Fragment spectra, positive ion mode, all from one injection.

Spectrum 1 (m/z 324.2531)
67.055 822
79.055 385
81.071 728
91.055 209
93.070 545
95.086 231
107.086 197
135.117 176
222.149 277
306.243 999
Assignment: Assigned ions: 306.243 C19H32NO2+, 93.070 C7H9+, 81.071 C6H9+, 67.055 C5H7+. Ion C19H34NO3+, likely [M+H]+ of C19H33NO3; structure open. Estimated probability 0.95. Collision energy 27.5.

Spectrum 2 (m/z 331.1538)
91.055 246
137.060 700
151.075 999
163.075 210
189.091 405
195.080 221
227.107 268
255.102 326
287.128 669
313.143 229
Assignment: Fragment formulas: 287.128 C17H19O4+, 189.091 C12H13O2+, 151.075 C9H11O2+, 137.060 C8H9O2+. Ion formula C19H23O5+; adduct and structure open. Estimated probability 1.00. Collision energy 27.5.

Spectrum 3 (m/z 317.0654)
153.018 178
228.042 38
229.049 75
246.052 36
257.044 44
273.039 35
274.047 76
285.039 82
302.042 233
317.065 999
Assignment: Fragments: 285.039 C15H9O6+, 153.018 C7H5O4+. Ion formula C16H13O7+; adduct and structure open. Class: Flavonoids. Estimated probability 1.00. Collision energy 27.5.

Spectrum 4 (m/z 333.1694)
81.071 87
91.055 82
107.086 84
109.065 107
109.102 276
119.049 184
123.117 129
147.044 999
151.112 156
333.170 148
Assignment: Fragments: 151.112 C10H15O+, 147.044 C9H7O2+, 119.049 C8H7O+, 109.102 C8H13+. Ion formula C19H25O5+; adduct and structure open. Class: Cinnamic acids and derivatives. Estimated probability 0.99. Collision energy 27.5.

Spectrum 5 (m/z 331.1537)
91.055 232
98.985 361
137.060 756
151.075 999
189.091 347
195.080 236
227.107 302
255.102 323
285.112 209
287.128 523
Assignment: Peaks explained: 287.128 C17H19O4+, 189.091 C12H13O2+, 151.075 C9H11O2+, 137.060 C8H9O2+. Ion formula C19H23O5+; adduct and structure open. Estimated probability 1.00. Collision energy 27.5.

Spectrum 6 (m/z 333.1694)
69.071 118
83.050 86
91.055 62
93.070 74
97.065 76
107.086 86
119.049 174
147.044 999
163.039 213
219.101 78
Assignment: Fragments: 163.039 C9H7O3+, 147.044 C9H7O2+, 119.049 C8H7O+. Ion formula C19H25O5+; adduct and structure open. Estimated probability 0.99. Collision energy 27.5.

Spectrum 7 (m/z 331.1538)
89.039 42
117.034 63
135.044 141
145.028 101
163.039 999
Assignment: Assigned ions: 163.039 C9H7O3+, 135.044 C8H7O2+. Ion formula C19H23O5+; adduct and structure open. Estimated probability 0.96. Collision energy 27.5.

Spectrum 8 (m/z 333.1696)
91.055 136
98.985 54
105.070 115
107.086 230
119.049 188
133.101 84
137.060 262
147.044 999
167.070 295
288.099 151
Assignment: Peaks explained: 167.070 C9H11O3+, 147.044 C9H7O2+, 137.060 C8H9O2+, 107.086 C8H11+. Ion formula C19H25O5+; adduct and structure open. Estimated probability 0.99. Collision energy 27.5.

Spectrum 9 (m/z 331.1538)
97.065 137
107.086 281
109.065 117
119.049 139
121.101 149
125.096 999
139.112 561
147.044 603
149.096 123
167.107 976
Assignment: Fragments: 167.107 C10H15O2+, 147.044 C9H7O2+, 139.112 C9H15O+, 125.096 C8H13O+. Ion C19H23O5+, likely [M+H]+ of C19H22O5; structure open. Estimated probability 0.92. Collision energy 27.5.

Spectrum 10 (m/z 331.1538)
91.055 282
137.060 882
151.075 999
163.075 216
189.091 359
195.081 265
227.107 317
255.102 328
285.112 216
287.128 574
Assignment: Ion formula C19H23O5+; adduct and structure open. Estimated probability 1.00. Collision energy 27.5.

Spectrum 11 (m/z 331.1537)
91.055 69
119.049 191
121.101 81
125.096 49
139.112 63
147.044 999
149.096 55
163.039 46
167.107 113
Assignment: Fragments: 167.107 C10H15O2+, 147.044 C9H7O2+, 121.101 C9H13+, 119.049 C8H7O+. Ion formula C19H23O5+; adduct and structure open. Class: Cinnamic acids and derivatives. Estimated probability 1.00. Collision energy 27.5.

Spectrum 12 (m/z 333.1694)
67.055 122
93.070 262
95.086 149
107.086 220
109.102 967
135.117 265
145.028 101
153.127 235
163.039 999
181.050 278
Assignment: Assigned ions: 181.050 C9H9O4+, 163.039 C9H7O3+, 135.117 C10H15+, 109.102 C8H13+. Ion formula C19H25O5+; adduct and structure open. Estimated probability 0.98. Collision energy 27.5.

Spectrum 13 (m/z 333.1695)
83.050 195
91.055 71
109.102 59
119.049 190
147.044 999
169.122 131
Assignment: Fragments: 147.044 C9H7O2+, 83.050 C5H7O+. Ion formula C19H25O5+; adduct and structure open. Estimated probability 0.99. Collision energy 27.5.

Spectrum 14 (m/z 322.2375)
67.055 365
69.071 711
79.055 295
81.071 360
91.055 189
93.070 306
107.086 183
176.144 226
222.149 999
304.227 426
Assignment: Ion formula C19H32NO3+; adduct and structure open. Estimated probability 1.00. Collision energy 27.5.

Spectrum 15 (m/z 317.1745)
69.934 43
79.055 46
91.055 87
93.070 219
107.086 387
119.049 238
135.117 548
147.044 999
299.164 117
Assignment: Fragment formulas: 147.044 C9H7O2+, 135.117 C10H15+, 119.049 C8H7O+, 107.086 C8H11+. Ion C19H25O4+, likely [M+H]+ of C19H24O4; structure open. Estimated probability 0.73. Collision energy 27.5.

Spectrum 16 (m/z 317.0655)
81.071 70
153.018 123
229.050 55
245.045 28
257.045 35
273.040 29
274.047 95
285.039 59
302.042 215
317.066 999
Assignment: Peaks explained: 285.039 C15H9O6+, 273.040 C14H9O6+, 257.045 C14H9O5+, 245.045 C13H9O5+, 229.050 C13H9O4+, 153.018 C7H5O4+. Ion formula C16H13O7+; adduct and structure open. Estimated probability 1.00. Collision energy 27.5.

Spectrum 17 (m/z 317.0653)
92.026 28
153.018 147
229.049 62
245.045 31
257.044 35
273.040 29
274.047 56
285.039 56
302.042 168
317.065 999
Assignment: Main product ions: 285.039 C15H9O6+, 273.040 C14H9O6+, 257.044 C14H9O5+, 245.045 C13H9O5+, 229.049 C13H9O4+, 153.018 C7H5O4+. Ion formula C16H13O7+; adduct and structure open. Estimated probability 1.00. Collision energy 27.5.

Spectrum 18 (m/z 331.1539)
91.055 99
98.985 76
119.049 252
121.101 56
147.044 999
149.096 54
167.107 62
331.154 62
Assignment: Fragment formulas: 167.107 C10H15O2+, 147.044 C9H7O2+, 119.049 C8H7O+, 91.055 C7H7+. Ion formula C19H23O5+; adduct and structure open. Class: Cinnamic acids and derivatives. Estimated probability 1.00. Collision energy 27.5.

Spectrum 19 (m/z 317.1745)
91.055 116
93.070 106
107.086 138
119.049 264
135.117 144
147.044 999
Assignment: Fragment formulas: 147.044 C9H7O2+, 119.049 C8H7O+. Ion C19H25O4+, likely [M+H]+ of C19H24O4; structure open. Estimated probability 0.73. Collision energy 27.5.

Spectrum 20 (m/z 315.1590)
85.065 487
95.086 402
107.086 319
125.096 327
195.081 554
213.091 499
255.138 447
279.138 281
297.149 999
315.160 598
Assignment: Assigned ions: 297.149 C19H21O3+, 195.081 C14H11O+. Ion formula C19H23O4+; adduct and structure open. Estimated probability 1.00. Collision energy 27.5.

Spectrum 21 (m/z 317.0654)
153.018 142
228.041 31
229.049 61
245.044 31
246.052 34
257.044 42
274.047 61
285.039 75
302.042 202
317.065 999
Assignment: Assigned ions: 285.039 C15H9O6+, 257.044 C14H9O5+, 229.049 C13H9O4+, 153.018 C7H5O4+. Ion formula C16H13O7+; adduct and structure open. Estimated probability 1.00. Collision energy 27.5.

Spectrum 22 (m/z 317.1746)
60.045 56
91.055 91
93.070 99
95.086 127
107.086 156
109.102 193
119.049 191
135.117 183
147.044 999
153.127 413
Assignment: Fragment formulas: 153.127 C10H17O+, 147.044 C9H7O2+, 135.117 C10H15+, 119.049 C8H7O+, 109.102 C8H13+, 107.086 C8H11+. Ion C19H25O4+, likely [M+H]+ of C19H24O4; structure open. Estimated probability 0.73. Collision energy 27.5.

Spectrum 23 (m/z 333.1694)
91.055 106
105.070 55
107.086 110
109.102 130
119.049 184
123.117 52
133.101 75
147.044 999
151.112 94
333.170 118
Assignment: Main product ions: 147.044 C9H7O2+, 119.049 C8H7O+, 109.102 C8H13+, 107.086 C8H11+. Ion formula C19H25O5+; adduct and structure open. Class: Cinnamic acids and derivatives. Estimated probability 0.99. Collision energy 27.5.

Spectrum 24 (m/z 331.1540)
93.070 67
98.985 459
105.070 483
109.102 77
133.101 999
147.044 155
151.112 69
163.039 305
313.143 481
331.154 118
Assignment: Ion formula C19H23O5+; adduct and structure open. Estimated probability 0.99. Collision energy 27.5.

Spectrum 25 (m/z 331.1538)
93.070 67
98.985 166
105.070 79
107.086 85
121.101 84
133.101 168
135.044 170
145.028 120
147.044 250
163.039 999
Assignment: Assigned ions: 163.039 C9H7O3+, 147.044 C9H7O2+. Ion formula C19H23O5+; adduct and structure open. Estimated probability 0.99. Collision energy 27.5.

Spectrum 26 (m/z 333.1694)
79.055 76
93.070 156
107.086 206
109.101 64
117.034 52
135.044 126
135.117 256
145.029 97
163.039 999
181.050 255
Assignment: Ion formula C19H25O5+; adduct and structure open. Estimated probability 0.98. Collision energy 27.5.

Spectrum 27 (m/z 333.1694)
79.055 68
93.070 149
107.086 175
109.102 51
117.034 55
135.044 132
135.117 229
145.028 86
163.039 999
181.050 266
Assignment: Main product ions: 181.050 C9H9O4+, 163.039 C9H7O3+. Ion formula C19H25O5+; adduct and structure open. Class: Cinnamic acids and derivatives. Estimated probability 0.98. Collision energy 27.5.

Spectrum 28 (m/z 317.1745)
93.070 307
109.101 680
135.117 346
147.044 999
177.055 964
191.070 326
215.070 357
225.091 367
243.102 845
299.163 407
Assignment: Fragments: 243.102 C15H15O3+, 177.055 C10H9O3+, 147.044 C9H7O2+. Ion formula C19H25O4+; adduct and structure open. Estimated probability 0.99. Collision energy 27.5.

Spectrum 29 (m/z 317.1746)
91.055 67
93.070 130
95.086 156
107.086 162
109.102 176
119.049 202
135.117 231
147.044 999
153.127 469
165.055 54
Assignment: Peaks explained: 153.127 C10H17O+, 147.044 C9H7O2+. Ion C19H25O4+, likely [M+H]+ of C19H24O4; structure open. Class: Cinnamic acids and derivatives. Estimated probability 0.73. Collision energy 27.5.

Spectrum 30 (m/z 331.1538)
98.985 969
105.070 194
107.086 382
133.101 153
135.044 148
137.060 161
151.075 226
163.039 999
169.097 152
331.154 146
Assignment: Fragments: 163.039 C9H7O3+, 151.075 C9H11O2+, 107.086 C8H11+. Ion formula C19H23O5+; adduct and structure open. Estimated probability 0.99. Collision energy 27.5.

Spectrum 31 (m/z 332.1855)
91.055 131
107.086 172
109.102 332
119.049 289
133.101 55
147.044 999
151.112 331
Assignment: Fragments: 151.112 C10H15O+, 147.044 C9H7O2+, 119.049 C8H7O+, 109.102 C8H13+, 107.086 C8H11+, 91.055 C7H7+. Ion C19H26NO4+, likely [M+NH4]+ of C19H22O4; structure open. Class: Cinnamic acids and derivatives. Estimated probability 0.95. Collision energy 27.5.

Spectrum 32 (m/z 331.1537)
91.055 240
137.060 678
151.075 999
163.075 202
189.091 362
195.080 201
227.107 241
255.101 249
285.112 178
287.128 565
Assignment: Assigned ions: 287.128 C17H19O4+, 255.101 C16H15O3+, 227.107 C15H15O2+, 189.091 C12H13O2+, 151.075 C9H11O2+, 137.060 C8H9O2+. Ion formula C19H23O5+; adduct and structure open. Estimated probability 1.00. Collision energy 27.5.

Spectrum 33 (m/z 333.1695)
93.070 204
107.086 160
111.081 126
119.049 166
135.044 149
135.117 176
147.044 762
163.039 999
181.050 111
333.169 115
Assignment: Fragment formulas: 163.039 C9H7O3+, 147.044 C9H7O2+, 135.117 C10H15+, 119.049 C8H7O+, 107.086 C8H11+, 93.070 C7H9+. Ion formula C19H25O5+; adduct and structure open. Estimated probability 0.99. Collision energy 27.5.

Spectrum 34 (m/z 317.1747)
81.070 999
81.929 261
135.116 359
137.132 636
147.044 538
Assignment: Assigned ions: 137.132 C10H17+, 81.070 C6H9+. Ion formula C19H25O4+; adduct and structure open. Estimated probability 0.97. Collision energy 27.5.
Chance of each structure for C19H24O4 [M+H]+: CC(=O)Oc1ccccc1C(=O)OC1CC2CCC1(C)C2(C)C (25%); C=CC1(C)CCC(OC(=O)C=Cc2ccc(O)cc2)C(C)(C)O1 (5%); not listed (70%)

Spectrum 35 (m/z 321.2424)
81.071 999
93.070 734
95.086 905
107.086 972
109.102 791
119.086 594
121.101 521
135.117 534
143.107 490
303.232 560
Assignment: Fragment formulas: 109.102 C8H13+, 107.086 C8H11+, 95.086 C7H11+, 81.071 C6H9+. Ion formula C20H33O3+; adduct and structure open. Estimated probability 1.00. Collision energy 27.5.

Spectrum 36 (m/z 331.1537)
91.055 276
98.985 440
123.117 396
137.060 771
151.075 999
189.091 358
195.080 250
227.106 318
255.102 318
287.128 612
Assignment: Assigned ions: 287.128 C17H19O4+, 227.106 C15H15O2+, 189.091 C12H13O2+, 151.075 C9H11O2+, 137.060 C8H9O2+, 123.117 C9H15+. Ion formula C19H23O5+; adduct and structure open. Estimated probability 1.00. Collision energy 27.5.

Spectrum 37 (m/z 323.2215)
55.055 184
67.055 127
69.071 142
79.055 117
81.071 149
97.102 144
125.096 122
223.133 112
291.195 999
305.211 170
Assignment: Fragments: 305.211 C19H29O3+, 291.195 C18H27O3+, 81.071 C6H9+, 55.055 C4H7+. Ion formula C19H31O4+; adduct and structure open. Estimated probability 1.00. Collision energy 27.5.

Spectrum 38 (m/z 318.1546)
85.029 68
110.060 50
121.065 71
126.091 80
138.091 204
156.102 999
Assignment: Fragments: 156.102 C8H14NO2+, 138.091 C8H12NO+. Ion C14H24NO7+, likely [M+H]+ of C14H23NO7; structure open. Estimated probability 0.98. Collision energy 27.5.

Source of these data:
Species named by the depositors: Michelia maudiae
MS platform: Q Exactive
Study: Reference metabolome of Michelia maudiae, several tissues, redundant spectra removed
